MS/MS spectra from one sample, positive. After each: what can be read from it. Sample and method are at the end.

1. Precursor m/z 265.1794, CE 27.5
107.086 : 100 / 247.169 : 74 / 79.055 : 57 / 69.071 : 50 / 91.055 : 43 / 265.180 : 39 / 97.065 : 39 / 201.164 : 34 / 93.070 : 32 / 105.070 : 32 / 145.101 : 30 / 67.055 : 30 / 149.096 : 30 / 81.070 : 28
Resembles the [M+H]+ spectrum of FA 18:4;O (m/z 293.2111); the precursor differs by -C2H4. So [M+H]+ of C16H24O3. Likely change: C2H4 fewer (chain two carbons shorter). The formula is firmer than the structure.
Peak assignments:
265.180 C16H25O3+ precursor
247.169 C16H23O2+
201.164 C15H21+
149.096 C10H13O+
145.101 C11H13+
107.086 C8H11+
105.070 C8H9+
97.065 C6H9O+
93.070 C7H9+
91.055 C7H7+
81.070 C6H9+
79.055 C6H7+
69.071 C5H9+
67.055 C5H7+

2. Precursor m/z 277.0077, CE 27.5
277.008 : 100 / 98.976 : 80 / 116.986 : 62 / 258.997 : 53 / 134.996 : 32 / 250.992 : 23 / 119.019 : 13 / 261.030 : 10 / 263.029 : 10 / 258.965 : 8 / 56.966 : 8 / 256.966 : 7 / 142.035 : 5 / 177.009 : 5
Not annotated.

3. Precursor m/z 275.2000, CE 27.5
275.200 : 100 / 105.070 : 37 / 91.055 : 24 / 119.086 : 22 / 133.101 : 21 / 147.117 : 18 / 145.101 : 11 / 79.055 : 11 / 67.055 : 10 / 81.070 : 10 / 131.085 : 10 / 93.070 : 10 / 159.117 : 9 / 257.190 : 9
Ion formula C18H27O2+; adduct and structure open. Class: Fatty Acyls.
Peak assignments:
275.200 C18H27O2+ precursor
257.190 C18H25O+
159.117 C12H15+
147.117 C11H15+
145.101 C11H13+
133.101 C10H13+
131.085 C10H11+
119.086 C9H11+
105.070 C8H9+
93.070 C7H9+
91.055 C7H7+
81.070 C6H9+
79.055 C6H7+
67.055 C5H7+

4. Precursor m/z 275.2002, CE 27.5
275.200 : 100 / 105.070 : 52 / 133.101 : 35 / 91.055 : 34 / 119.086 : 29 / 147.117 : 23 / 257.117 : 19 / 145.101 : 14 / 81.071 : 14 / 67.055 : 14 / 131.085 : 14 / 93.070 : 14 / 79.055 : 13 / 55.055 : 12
Ion formula C18H27O2+; adduct and structure open. Class: Fatty Acyls.
Peak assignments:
275.200 C18H27O2+ precursor
147.117 C11H15+
145.101 C11H13+
133.101 C10H13+
131.085 C10H11+
119.086 C9H11+
105.070 C8H9+
93.070 C7H9+
91.055 C7H7+
81.071 C6H9+
79.055 C6H7+
67.055 C5H7+
55.055 C4H7+

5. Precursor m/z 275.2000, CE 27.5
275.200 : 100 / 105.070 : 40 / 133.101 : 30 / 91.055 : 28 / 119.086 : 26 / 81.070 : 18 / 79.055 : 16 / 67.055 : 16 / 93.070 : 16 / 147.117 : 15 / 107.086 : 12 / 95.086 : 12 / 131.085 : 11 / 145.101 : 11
Ion formula C18H27O2+; adduct and structure open. Class: Fatty Acyls.
Peak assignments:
275.200 C18H27O2+ precursor
147.117 C11H15+
145.101 C11H13+
133.101 C10H13+
131.085 C10H11+
119.086 C9H11+
107.086 C8H11+
105.070 C8H9+
95.086 C7H11+
93.070 C7H9+
91.055 C7H7+
81.070 C6H9+
79.055 C6H7+
67.055 C5H7+

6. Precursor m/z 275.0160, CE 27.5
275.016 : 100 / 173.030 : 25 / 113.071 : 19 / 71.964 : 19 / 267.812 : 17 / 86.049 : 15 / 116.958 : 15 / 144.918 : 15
Unknown.

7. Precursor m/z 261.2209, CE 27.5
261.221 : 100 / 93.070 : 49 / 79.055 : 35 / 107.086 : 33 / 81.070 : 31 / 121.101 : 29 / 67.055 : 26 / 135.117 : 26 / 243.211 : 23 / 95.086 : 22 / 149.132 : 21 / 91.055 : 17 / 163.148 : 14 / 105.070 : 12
Ion formula C18H29O+; adduct and structure open.
Peak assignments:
261.221 C18H29O+ precursor
243.211 C18H27+
163.148 C12H19+
149.132 C11H17+
135.117 C10H15+
121.101 C9H13+
107.086 C8H11+
105.070 C8H9+
95.086 C7H11+
93.070 C7H9+
91.055 C7H7+
81.070 C6H9+
79.055 C6H7+
67.055 C5H7+

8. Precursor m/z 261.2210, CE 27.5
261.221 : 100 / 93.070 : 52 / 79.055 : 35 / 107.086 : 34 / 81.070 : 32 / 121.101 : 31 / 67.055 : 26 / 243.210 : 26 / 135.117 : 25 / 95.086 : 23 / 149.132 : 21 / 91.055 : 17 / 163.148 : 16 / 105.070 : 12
Ion formula C18H29O+; adduct and structure open.
Peak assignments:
261.221 C18H29O+ precursor
243.210 C18H27+
163.148 C12H19+
149.132 C11H17+
135.117 C10H15+
121.101 C9H13+
107.086 C8H11+
105.070 C8H9+
95.086 C7H11+
93.070 C7H9+
91.055 C7H7+
81.070 C6H9+
79.055 C6H7+
67.055 C5H7+

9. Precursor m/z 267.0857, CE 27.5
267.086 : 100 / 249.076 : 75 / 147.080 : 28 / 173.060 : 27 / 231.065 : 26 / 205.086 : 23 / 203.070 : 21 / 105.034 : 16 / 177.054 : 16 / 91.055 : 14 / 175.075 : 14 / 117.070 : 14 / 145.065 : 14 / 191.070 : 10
Ion formula C13H15O6+; adduct and structure open.
Peak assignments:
267.086 C13H15O6+ precursor
249.076 C13H13O5+
231.065 C13H11O4+
205.086 C12H13O3+
203.070 C12H11O3+
191.070 C11H11O3+
177.054 C10H9O3+
175.075 C11H11O2+
173.060 C11H9O2+
147.080 C10H11O+
145.065 C10H9O+
117.070 C9H9+
105.034 C7H5O+
91.055 C7H7+

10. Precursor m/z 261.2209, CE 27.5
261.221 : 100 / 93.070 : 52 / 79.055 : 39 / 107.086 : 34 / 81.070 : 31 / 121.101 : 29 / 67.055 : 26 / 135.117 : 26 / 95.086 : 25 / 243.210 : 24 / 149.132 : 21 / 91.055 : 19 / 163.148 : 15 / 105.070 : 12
Ion formula C18H29O+; adduct and structure open.
Peak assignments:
261.221 C18H29O+ precursor
243.210 C18H27+
163.148 C12H19+
149.132 C11H17+
135.117 C10H15+
121.101 C9H13+
107.086 C8H11+
105.070 C8H9+
95.086 C7H11+
93.070 C7H9+
91.055 C7H7+
81.070 C6H9+
79.055 C6H7+
67.055 C5H7+

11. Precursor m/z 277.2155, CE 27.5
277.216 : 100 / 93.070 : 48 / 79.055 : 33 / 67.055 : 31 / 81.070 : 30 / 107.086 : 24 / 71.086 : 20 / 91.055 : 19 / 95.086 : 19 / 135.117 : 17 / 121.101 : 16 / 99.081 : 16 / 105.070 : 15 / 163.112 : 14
Ion formula C18H29O2+; adduct and structure open.
Peak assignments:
277.216 C18H29O2+ precursor
163.112 C11H15O+
135.117 C10H15+
121.101 C9H13+
107.086 C8H11+
105.070 C8H9+
99.081 C6H11O+
95.086 C7H11+
93.070 C7H9+
91.055 C7H7+
81.070 C6H9+
79.055 C6H7+
71.086 C5H11+
67.055 C5H7+

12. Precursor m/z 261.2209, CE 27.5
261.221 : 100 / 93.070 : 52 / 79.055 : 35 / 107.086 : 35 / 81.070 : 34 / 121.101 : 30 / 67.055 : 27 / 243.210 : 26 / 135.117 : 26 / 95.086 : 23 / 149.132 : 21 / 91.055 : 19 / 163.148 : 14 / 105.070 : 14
Ion formula C18H29O+; adduct and structure open.
Peak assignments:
261.221 C18H29O+ precursor
243.210 C18H27+
163.148 C12H19+
149.132 C11H17+
135.117 C10H15+
121.101 C9H13+
107.086 C8H11+
105.070 C8H9+
95.086 C7H11+
93.070 C7H9+
91.055 C7H7+
81.070 C6H9+
79.055 C6H7+
67.055 C5H7+

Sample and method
Species named by the depositors: Coriandrum sativum
Mass spectrometer: Q Exactive
Title: Reference metabolome of Coriandrum sativum, several tissues, redundant spectra removed
